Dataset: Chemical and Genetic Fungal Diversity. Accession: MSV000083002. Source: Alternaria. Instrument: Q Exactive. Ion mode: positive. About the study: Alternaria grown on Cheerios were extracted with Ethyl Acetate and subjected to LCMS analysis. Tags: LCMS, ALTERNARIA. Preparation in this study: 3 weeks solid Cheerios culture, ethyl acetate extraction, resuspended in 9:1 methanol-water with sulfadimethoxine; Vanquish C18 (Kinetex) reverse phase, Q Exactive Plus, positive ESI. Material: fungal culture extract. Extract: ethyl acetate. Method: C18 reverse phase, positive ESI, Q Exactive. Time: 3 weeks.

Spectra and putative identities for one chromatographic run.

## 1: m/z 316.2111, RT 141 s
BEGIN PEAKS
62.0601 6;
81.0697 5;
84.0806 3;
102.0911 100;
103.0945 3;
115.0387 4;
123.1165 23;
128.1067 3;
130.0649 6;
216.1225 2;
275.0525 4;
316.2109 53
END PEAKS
Ion C16H30NO5+, likely [M+H]+ of C16H29NO5; structure open. Likely class: Fatty Acyls.
Ranked candidates for C16H29NO5 [M+H]+: COC(=O)CCC(=O)OCCN1C(C)(C)CC(O)CC1(C)C (0.11) | CC1(C)CC(OC(=O)CCCC(=O)O)CC(C)(C)N1CCO (in silico) (0.03) | COC(=O)CCC(=O)OC1CC(C)(C)N(CCO)C(C)(C)C1 (in silico) (0.03) | something else (0.83)
Peaks: 316.2109 = C16H30NO5+ (precursor) | 130.0649 = C9H8N+ | 123.1165 = C9H15+ | 102.0911 = C5H12NO+ | 81.0697 = C6H9+ | 62.0601 = C2H8NO+

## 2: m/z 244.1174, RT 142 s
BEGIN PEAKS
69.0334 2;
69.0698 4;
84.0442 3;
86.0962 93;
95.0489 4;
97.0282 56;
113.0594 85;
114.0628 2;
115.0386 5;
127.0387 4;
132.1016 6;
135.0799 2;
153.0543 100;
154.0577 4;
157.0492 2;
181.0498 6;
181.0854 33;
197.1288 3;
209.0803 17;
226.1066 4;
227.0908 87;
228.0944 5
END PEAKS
The ion is C11H18NO5+.
Peaks: 227.0908 = C11H15O5+ | 209.0803 = C11H13O4+ | 181.0854 = C10H13O3+ | 181.0498 = C9H9O4+ | 153.0543 = C8H9O3+ | 115.0386 = C5H7O3+ | 113.0594 = C6H9O2+ | 97.0282 = C5H5O2+ | 69.0698 = C5H9+

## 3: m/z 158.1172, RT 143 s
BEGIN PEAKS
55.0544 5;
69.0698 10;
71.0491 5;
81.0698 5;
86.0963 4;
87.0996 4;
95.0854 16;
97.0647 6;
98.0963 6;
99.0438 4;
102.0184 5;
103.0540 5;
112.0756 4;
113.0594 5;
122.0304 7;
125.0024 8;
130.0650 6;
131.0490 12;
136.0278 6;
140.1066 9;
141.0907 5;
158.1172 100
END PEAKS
The ion is C8H16NO2+.
Peaks: 158.1172 = C8H16NO2+ (precursor) | 141.0907 = C8H13O2+ | 140.1066 = C8H14NO+ | 113.0594 = C6H9O2+ | 112.0756 = C6H10NO+ | 99.0438 = C5H7O2+ | 98.0963 = C6H12N+ | 97.0647 = C6H9O+ | 95.0854 = C7H11+ | 86.0963 = C5H12N+ | 81.0698 = C6H9+ | 71.0491 = C4H7O+ | 69.0698 = C5H9+ | 55.0544 = C4H7+

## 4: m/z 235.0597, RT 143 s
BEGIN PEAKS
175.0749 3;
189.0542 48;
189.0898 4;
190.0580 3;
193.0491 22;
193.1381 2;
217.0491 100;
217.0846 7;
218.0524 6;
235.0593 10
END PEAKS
Ion C12H11O5+, likely [M+H]+ of C12H10O5; structure open.
Ranked candidates for C12H10O5 [M+H]+: Cc1cc(=O)c2c(CC(=O)O)cc(O)cc2o1 (0.12) | Anhydrobrazilic Acid, COc1ccc2c(=O)c(CC(=O)O)coc2c1 (0.08) | 6-acetyl-5,7-dihydroxy-2-methylchromen-4-one, CC(=O)c1c(O)cc2oc(C)cc(=O)c2c1O (0.04) | something else (0.76)
Peaks: 235.0593 = C12H11O5+ (precursor) | 217.0491 = C12H9O4+ | 193.0491 = C10H9O4+ | 189.0542 = C11H9O3+

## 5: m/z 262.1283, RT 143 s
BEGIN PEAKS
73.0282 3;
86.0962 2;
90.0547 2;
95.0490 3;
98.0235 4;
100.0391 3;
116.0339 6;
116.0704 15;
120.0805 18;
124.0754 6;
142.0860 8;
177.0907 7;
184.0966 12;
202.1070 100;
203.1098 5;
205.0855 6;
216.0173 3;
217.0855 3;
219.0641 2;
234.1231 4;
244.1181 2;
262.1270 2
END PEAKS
Ion C11H20NO6+, likely [M+H]+ of C11H19NO6; structure open. Likely class: Carboxylic acids and derivatives.
Ranked candidates for C11H19NO6 [M+H]+: CC(=O)OCC(C)(C)C(O)C(=O)NCCC(=O)O (in silico) (0.12) | CC(=O)OC(=O)CCNC(=O)C(O)C(C)(C)CO (0.05) | something else (0.83)
Peaks: 262.1270 = C11H20NO6+ (precursor) | 202.1070 = C9H16NO4+ | 184.0966 = C9H14NO3+ | 142.0860 = C7H12NO2+ | 124.0754 = C7H10NO+ | 120.0805 = C8H10N+ | 116.0704 = C5H10NO2+ | 116.0339 = C4H6NO3+

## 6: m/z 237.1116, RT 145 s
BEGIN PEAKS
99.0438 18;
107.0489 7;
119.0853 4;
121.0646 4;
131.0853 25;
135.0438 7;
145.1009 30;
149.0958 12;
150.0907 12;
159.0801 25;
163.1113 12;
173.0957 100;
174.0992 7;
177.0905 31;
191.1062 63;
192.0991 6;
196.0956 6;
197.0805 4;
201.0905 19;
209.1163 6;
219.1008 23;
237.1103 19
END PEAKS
The ion is C13H17O4+.
Peaks: 237.1103 = C13H17O4+ (precursor) | 219.1008 = C13H15O3+ | 209.1163 = C12H17O3+ | 201.0905 = C13H13O2+ | 191.1062 = C12H15O2+ | 177.0905 = C11H13O2+ | 173.0957 = C12H13O+ | 163.1113 = C11H15O+ | 159.0801 = C11H11O+ | 149.0958 = C10H13O+ | 145.1009 = C11H13+ | 135.0438 = C8H7O2+ | 131.0853 = C10H11+ | 121.0646 = C8H9O+ | 107.0489 = C7H7O+ | 99.0438 = C5H7O2+

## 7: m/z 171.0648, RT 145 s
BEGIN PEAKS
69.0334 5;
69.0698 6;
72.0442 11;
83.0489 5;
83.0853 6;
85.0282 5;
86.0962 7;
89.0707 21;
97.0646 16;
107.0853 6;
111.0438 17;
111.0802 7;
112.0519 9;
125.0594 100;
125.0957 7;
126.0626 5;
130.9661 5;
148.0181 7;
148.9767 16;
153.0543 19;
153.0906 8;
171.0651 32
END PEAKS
Ion C8H11O4+, likely [M+H]+ of C8H10O4; structure open.
Ranked candidates for C8H10O4 [M+H]+: Penicillic acid, C=C(C)C(=O)C(=CC(=O)O)OC (0.08) | 5-hydroxy-4-methoxy-5-prop-1-en-2-ylfuran-2-one, C=C(C)C1(O)OC(=O)C=C1OC (0.06) | something else (0.86)
Peaks: 171.0651 = C8H11O4+ (precursor) | 153.0543 = C8H9O3+ | 125.0594 = C7H9O2+ | 111.0438 = C6H7O2+ | 97.0646 = C6H9O+ | 85.0282 = C4H5O2+ | 83.0853 = C6H11+ | 83.0489 = C5H7O+ | 69.0698 = C5H9+ | 69.0334 = C4H5O+

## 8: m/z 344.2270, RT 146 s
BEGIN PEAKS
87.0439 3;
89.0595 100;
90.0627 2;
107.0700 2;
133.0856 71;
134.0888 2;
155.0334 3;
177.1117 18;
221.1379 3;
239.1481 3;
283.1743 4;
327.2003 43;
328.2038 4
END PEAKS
heptaethylene glycol, OCCOCCOCCOCCOCCOCCOCCO; C14H30O8, [M+NH4]+. No standard was run. Likely class: Organooxygen compounds.
Ranked candidates for C14H30O8 [M+NH4]+: heptaethylene glycol, OCCOCCOCCOCCOCCOCCOCCO (0.96) | something else (0.04)
Peaks: 327.2003 = C14H31O8+ | 177.1117 = C8H17O4+ from *CCOCCOCCOCCO | 133.0856 = C6H13O3+ from *CCOCCOCCO | 89.0595 = C4H9O2+ from *CCOCCO

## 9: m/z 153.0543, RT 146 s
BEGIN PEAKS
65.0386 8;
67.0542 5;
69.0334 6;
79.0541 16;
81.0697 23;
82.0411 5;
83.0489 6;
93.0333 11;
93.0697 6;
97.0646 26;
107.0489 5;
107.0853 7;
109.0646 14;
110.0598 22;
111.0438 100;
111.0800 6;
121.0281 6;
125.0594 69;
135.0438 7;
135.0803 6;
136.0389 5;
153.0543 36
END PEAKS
The ion is C8H9O3+.
Peaks: 153.0543 = C8H9O3+ (precursor) | 135.0438 = C8H7O2+ | 125.0594 = C7H9O2+ | 121.0281 = C7H5O2+ | 111.0438 = C6H7O2+ | 109.0646 = C7H9O+ | 107.0489 = C7H7O+ | 97.0646 = C6H9O+ | 93.0333 = C6H5O+ | 83.0489 = C5H7O+ | 81.0697 = C6H9+ | 79.0541 = C6H7+ | 69.0334 = C4H5O+ | 67.0542 = C5H7+ | 65.0386 = C5H5+

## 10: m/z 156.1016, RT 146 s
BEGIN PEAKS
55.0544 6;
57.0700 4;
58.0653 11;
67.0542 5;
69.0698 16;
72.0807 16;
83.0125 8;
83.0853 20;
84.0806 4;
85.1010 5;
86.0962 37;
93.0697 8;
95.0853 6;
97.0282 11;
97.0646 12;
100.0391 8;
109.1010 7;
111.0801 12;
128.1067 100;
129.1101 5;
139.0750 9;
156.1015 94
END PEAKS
C8H13NO2, [M+H]+: Bemegride or an isomer (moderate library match). CCC1(C)CC(=O)NC(=O)C1. (Organoheterocyclic compounds / Piperidines).
Peaks: 156.1015 = C8H14NO2+ (precursor) | 139.0750 = C8H11O2+ | 128.1067 = C7H14NO+ | 111.0801 = C7H11O+ | 97.0646 = C6H9O+ | 93.0697 = C7H9+ | 86.0962 = C5H12N+ | 85.1010 = C6H13+ | 83.0853 = C6H11+ | 72.0807 = C4H10N+ | 69.0698 = C5H9+ | 67.0542 = C5H7+ | 57.0700 = C4H9+ | 55.0544 = C4H7+

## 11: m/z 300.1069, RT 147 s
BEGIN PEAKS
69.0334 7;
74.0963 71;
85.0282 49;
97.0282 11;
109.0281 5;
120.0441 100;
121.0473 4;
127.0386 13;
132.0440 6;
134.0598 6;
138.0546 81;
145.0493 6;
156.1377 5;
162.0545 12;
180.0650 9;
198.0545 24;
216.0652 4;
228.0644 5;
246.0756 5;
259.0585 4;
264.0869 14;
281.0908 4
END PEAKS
Ion C13H18NO7+, likely [M+H]+ of C13H17NO7; structure open.
Ranked candidates for C13H17NO7 [M+H]+: O=C(O)c1ccccc1NC1OC(CO)C(O)C(O)C1O (0.36) | anthraniloyl-O-glucose, Nc1ccccc1C(=O)OC1OC(CO)C(O)C(O)C1O (0.05) | something else (0.59)
Peaks: 264.0869 = C13H14NO5+ | 246.0756 = C13H12NO4+ | 228.0644 = C13H10NO3+ | 216.0652 = C12H10NO3+ | 198.0545 = C12H8NO2+ | 180.0650 = C9H10NO3+ | 162.0545 = C9H8NO2+ | 145.0493 = C6H9O4+ | 138.0546 = C7H8NO2+ | 134.0598 = C8H8NO+ | 132.0440 = C8H6NO+ | 127.0386 = C6H7O3+ | 120.0441 = C7H6NO+ | 109.0281 = C6H5O2+ | 97.0282 = C5H5O2+ | 85.0282 = C4H5O2+ | 74.0963 = C4H12N+ | 69.0334 = C4H5O+

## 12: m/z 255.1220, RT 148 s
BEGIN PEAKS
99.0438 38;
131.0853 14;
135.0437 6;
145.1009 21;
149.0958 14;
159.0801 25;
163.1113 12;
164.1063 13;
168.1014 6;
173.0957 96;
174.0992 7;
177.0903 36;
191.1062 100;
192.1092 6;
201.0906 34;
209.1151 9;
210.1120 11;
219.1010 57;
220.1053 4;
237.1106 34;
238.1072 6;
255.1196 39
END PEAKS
Ion C13H19O5+, likely [M+H]+ of C13H18O5; structure open.
Peaks: 255.1196 = C13H19O5+ (precursor) | 219.1010 = C13H15O3+ | 201.0906 = C13H13O2+ | 191.1062 = C12H15O2+ | 177.0903 = C11H13O2+ | 173.0957 = C12H13O+ | 163.1113 = C11H15O+ | 159.0801 = C11H11O+ | 149.0958 = C10H13O+ | 145.1009 = C11H13+ | 135.0437 = C8H7O2+ | 131.0853 = C10H11+ | 99.0438 = C5H7O2+

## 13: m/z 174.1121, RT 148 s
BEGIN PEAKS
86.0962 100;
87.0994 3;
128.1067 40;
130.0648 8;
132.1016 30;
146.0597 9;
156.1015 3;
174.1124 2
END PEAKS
C8H15NO3, seen as [M+H]+. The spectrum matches N-acetyl-l-leucine, CC(=O)NC(CC(C)C)C(=O)O (MSI level 2). Ambiguous: N-Acetyl-D-allo-isoleucine (CCC(C)C(N=C(C)O)C(=O)O) fits too. Compound class: Organic acids and derivatives > Carboxylic acids and derivatives.
Peaks: 174.1124 = C8H16NO3+ (precursor) | 156.1015 = C8H14NO2+ | 132.1016 = C6H14NO2+ | 128.1067 = C7H14NO+ | 86.0962 = C5H12N+

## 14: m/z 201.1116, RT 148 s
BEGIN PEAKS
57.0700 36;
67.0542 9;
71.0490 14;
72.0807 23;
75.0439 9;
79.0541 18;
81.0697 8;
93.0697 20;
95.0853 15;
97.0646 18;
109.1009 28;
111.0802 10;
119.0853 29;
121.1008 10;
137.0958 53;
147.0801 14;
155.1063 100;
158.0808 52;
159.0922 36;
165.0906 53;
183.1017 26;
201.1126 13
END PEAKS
The ion is C10H17O4+.
Peaks: 201.1126 = C10H17O4+ (precursor) | 183.1017 = C10H15O3+ | 165.0906 = C10H13O2+ | 155.1063 = C9H15O2+ | 147.0801 = C10H11O+ | 137.0958 = C9H13O+ | 119.0853 = C9H11+ | 111.0802 = C7H11O+ | 109.1009 = C8H13+ | 97.0646 = C6H9O+ | 95.0853 = C7H11+ | 93.0697 = C7H9+ | 81.0697 = C6H9+ | 79.0541 = C6H7+ | 75.0439 = C3H7O2+ | 71.0490 = C4H7O+ | 67.0542 = C5H7+ | 57.0700 = C4H9+

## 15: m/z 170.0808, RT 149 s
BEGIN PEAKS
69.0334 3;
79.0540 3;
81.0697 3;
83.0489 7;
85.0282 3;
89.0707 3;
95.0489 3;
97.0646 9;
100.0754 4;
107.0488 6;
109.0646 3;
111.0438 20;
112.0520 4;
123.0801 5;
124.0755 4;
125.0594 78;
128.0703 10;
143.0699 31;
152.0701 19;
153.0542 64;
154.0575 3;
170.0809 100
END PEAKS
The ion is C8H12NO3+.
Peaks: 170.0809 = C8H12NO3+ (precursor) | 153.0542 = C8H9O3+ | 152.0701 = C8H10NO2+ | 143.0699 = C7H11O3+ | 128.0703 = C6H10NO2+ | 125.0594 = C7H9O2+ | 124.0755 = C7H10NO+ | 111.0438 = C6H7O2+ | 107.0488 = C7H7O+ | 100.0754 = C5H10NO+ | 97.0646 = C6H9O+ | 85.0282 = C4H5O2+ | 83.0489 = C5H7O+

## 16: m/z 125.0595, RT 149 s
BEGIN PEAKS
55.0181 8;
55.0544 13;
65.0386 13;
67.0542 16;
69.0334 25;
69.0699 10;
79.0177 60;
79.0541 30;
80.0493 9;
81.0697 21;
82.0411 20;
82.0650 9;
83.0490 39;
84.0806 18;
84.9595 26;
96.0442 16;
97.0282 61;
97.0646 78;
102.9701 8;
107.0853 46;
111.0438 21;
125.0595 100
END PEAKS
Precursor ion composition C7H9O2+; no structure assigned. Co-elutes with 15, which gives this ion as a fragment: possibly formed in the source.
Peaks: 125.0595 = C7H9O2+ (precursor) | 111.0438 = C6H7O2+ | 97.0646 = C6H9O+ | 97.0282 = C5H5O2+ | 83.0490 = C5H7O+ | 81.0697 = C6H9+ | 79.0541 = C6H7+ | 79.0177 = C5H3O+ | 69.0699 = C5H9+ | 69.0334 = C4H5O+ | 67.0542 = C5H7+ | 65.0386 = C5H5+ | 55.0544 = C4H7+ | 55.0181 = C3H3O+

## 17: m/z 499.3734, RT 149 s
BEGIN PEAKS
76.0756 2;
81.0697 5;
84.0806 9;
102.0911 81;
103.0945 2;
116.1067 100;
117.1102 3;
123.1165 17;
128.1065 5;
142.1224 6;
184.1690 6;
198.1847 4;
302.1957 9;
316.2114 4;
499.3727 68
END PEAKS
Ion C27H51N2O6+, likely [M+H]+ of C27H50N2O6; structure open.
Peaks: 499.3727 = C27H51N2O6+ (precursor) | 302.1957 = C15H28NO5+ | 198.1847 = C12H24NO+ | 184.1690 = C11H22NO+ | 142.1224 = C8H16NO+ | 128.1065 = C7H14NO+ | 123.1165 = C9H15+ | 116.1067 = C6H14NO+ | 102.0911 = C5H12NO+ | 84.0806 = C5H10N+ | 81.0697 = C6H9+

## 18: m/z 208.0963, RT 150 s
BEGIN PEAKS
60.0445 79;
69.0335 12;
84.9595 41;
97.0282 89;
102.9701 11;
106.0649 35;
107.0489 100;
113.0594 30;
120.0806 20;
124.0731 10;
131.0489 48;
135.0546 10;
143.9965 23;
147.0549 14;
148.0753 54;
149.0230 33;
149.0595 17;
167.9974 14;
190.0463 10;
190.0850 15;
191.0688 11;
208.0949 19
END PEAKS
Ion C11H14NO3+, likely [M+H]+ of C11H13NO3; structure open.
Ranked candidates for C11H13NO3 [M+H]+: 3-acetamido-3-phenylpropanoic acid, CC(=O)NC(CC(=O)O)c1ccccc1 (0.39) | something else (0.61)
Peaks: 208.0949 = C11H14NO3+ (precursor) | 190.0850 = C11H12NO2+ | 149.0595 = C9H9O2+ | 149.0230 = C8H5O3+ | 148.0753 = C9H10NO+ | 131.0489 = C9H7O+ | 120.0806 = C8H10N+ | 113.0594 = C6H9O2+ | 107.0489 = C7H7O+ | 106.0649 = C7H8N+ | 97.0282 = C5H5O2+ | 69.0335 = C4H5O+ | 60.0445 = C2H6NO+

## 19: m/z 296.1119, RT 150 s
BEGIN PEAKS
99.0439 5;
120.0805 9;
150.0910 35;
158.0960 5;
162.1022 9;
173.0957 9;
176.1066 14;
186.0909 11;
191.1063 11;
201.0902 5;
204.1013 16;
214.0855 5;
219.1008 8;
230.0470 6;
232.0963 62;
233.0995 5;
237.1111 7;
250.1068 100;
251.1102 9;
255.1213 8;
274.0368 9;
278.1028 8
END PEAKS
Ion C14H18NO6+, likely [M+H]+ of C14H17NO6; structure open.
Peaks: 250.1068 = C13H16NO4+ | 237.1111 = C13H17O4+ | 232.0963 = C13H14NO3+ | 219.1008 = C13H15O3+ | 214.0855 = C13H12NO2+ | 204.1013 = C12H14NO2+ | 201.0902 = C13H13O2+ | 191.1063 = C12H15O2+ | 186.0909 = C12H12NO+ | 176.1066 = C11H14NO+ | 173.0957 = C12H13O+ | 158.0960 = C11H12N+ | 150.0910 = C9H12NO+ | 120.0805 = C8H10N+ | 99.0439 = C5H7O2+

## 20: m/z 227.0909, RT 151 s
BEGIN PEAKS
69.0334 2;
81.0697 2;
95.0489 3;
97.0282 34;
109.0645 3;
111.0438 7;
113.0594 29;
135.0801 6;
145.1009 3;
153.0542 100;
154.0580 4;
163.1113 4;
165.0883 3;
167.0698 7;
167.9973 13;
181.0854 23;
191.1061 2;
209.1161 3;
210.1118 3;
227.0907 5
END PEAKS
Ion formula probably C11H15O5+.
Peaks: 227.0907 = C11H15O5+ (precursor) | 181.0854 = C10H13O3+ | 167.0698 = C9H11O3+ | 153.0542 = C8H9O3+ | 135.0801 = C9H11O+ | 113.0594 = C6H9O2+ | 111.0438 = C6H7O2+ | 97.0282 = C5H5O2+
